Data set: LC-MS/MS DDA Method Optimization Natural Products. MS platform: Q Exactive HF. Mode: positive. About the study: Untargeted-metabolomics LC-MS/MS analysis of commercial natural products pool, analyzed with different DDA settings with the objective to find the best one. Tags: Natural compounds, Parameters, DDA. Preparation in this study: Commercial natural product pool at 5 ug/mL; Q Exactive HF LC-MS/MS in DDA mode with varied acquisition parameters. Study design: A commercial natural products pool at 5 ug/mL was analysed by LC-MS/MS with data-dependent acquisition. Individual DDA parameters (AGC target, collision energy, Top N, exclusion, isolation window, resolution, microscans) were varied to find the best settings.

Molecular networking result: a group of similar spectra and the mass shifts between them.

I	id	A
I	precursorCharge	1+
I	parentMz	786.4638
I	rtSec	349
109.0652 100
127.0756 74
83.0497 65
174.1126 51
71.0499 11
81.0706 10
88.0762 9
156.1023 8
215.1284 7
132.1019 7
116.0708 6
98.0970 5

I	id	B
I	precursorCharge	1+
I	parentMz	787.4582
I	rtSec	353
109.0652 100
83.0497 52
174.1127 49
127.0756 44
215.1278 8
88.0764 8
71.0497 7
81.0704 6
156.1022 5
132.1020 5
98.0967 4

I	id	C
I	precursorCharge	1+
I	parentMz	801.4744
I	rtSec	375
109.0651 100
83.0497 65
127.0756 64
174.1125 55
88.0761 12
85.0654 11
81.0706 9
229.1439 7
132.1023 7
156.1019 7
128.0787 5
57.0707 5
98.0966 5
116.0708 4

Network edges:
B to C: +14.0162, +CH2
A to C: +15.0106, +HN

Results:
C: [M+NH4]+ of C40H65NO14: Niddamycin B, COC1C(O)CC(=O)OC(C)CC=CC=CC(=O)C(C)CC(CC=O)C1OC1OC(C)C(OC2CC(C)(O)C(OC(=O)CC(C)C)C(C)O2)C(N(C)C)C1O, or an isomer much like it.
B: Composition C39H67N2O14+; not identified further.
A: [M+H]+ of C40H67NO14. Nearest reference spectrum Turimycin H-5, COC1C(O)CC(=O)OC(C)CC=CC=CC(O)C(C)CC(CC=O)C1OC1OC(C)C(OC2CC(C)(O)C(OC(=O)CC(C)C)C(C)O2)C(N(C)C)C1O; the fit is partial, so an isomer is as likely.
